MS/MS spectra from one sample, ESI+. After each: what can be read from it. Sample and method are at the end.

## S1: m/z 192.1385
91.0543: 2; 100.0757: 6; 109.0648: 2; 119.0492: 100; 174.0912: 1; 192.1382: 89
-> Ion formula C12H18NO+; adduct and structure open. Confidence 1.00. tR 2.7 min.

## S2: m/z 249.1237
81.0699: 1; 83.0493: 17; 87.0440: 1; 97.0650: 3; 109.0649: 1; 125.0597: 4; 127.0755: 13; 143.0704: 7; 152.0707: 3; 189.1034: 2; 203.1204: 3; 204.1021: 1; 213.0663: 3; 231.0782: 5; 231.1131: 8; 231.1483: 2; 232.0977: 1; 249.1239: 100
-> Ion formula C13H17N2O3+; adduct and structure open. Confidence 0.99. tR 2.7 min.

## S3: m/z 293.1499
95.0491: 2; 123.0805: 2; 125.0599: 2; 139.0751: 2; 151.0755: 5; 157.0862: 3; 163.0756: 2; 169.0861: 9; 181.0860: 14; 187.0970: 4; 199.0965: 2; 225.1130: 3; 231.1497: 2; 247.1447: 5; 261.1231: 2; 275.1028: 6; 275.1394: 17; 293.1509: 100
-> Ion formula C15H21N2O4+; adduct and structure open. Confidence 0.99. tR 2.7 min.

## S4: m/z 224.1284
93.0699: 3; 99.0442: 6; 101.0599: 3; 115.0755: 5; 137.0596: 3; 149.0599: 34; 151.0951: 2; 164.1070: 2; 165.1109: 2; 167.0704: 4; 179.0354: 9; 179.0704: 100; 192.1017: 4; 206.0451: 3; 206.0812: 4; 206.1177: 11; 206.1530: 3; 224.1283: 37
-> Ion formula C12H18NO3+; adduct and structure open. Confidence 1.00. tR 2.7 min.

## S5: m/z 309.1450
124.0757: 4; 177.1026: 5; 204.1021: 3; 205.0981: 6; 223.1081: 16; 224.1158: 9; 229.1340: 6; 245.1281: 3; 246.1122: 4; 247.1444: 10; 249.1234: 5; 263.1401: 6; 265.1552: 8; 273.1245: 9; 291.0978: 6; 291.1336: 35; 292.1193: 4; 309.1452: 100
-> Ion formula C15H21N2O5+; adduct and structure open. Confidence 0.99. tR 2.8 min.

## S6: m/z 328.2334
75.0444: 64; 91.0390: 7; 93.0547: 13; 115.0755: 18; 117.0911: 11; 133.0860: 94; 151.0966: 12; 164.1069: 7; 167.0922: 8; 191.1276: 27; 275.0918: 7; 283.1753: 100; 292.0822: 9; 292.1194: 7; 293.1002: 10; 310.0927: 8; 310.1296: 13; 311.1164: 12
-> C14H34NO7+; most likely C14H30O7 as [M+NH4]+. No structure assigned. Confidence 0.95. tR 2.8 min.

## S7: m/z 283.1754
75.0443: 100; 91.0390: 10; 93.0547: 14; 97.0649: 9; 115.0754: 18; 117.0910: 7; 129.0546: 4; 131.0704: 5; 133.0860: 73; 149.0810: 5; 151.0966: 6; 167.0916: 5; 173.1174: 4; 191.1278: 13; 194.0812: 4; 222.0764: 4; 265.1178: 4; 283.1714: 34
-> C12H27O7+; most likely C12H26O7 as [M+H]+. No structure assigned. Confidence 0.99. tR 2.8 min.

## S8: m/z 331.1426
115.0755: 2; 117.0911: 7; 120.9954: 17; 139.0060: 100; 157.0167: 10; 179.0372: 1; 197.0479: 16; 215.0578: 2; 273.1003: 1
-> C12H27O8S+; most likely C12H26O8S as [M+H]+. No structure assigned. Confidence 0.92. tR 2.8 min.
Structure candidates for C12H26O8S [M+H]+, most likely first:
  CC(O)COC(C)COC(C)COCC(O)CS(=O)(=O)O (in silico) (0.06)
  CC(CO)OCC(C)OCC(C)OCC(O)CS(=O)(=O)O (in silico) (0.06)
  something else (0.88)

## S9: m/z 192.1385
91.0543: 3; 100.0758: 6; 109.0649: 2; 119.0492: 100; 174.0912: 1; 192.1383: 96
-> Ion formula C12H18NO+; adduct and structure open. Confidence 1.00. tR 2.8 min.

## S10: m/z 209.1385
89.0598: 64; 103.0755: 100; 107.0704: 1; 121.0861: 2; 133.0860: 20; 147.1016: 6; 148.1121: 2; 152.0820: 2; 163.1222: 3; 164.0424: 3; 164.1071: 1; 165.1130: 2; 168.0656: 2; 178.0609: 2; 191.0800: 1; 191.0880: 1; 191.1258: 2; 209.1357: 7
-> Ion formula C9H21O5+; adduct and structure open. Likely class: Organooxygen compounds. Confidence 1.00. tR 2.8 min.

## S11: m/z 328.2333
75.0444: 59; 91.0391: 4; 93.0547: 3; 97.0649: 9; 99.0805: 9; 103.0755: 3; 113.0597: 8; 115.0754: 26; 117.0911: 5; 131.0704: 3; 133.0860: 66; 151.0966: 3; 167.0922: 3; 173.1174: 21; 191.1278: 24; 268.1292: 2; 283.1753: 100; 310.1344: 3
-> C14H34NO7+; most likely C14H30O7 as [M+NH4]+. No structure assigned. Confidence 0.97. tR 2.9 min.

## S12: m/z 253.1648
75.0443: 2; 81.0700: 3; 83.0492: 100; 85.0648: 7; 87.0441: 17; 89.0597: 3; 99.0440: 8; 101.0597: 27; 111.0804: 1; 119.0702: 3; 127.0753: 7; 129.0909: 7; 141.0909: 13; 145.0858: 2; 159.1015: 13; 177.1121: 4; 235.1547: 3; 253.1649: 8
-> Ion formula C11H25O6+; adduct and structure open. Confidence 0.97. tR 2.9 min.

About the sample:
Source given for the study: environmental samples
Instrument: Q Exactive
Preparation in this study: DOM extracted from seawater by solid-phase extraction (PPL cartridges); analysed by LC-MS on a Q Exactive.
Run details: setting: coral reef; method: Q Exactive LC-MS; extract: solid-phase extraction (PPL); material: coral reef seawater dissolved organic matter
Title: DOM - Curacao Coral Reef
Accession: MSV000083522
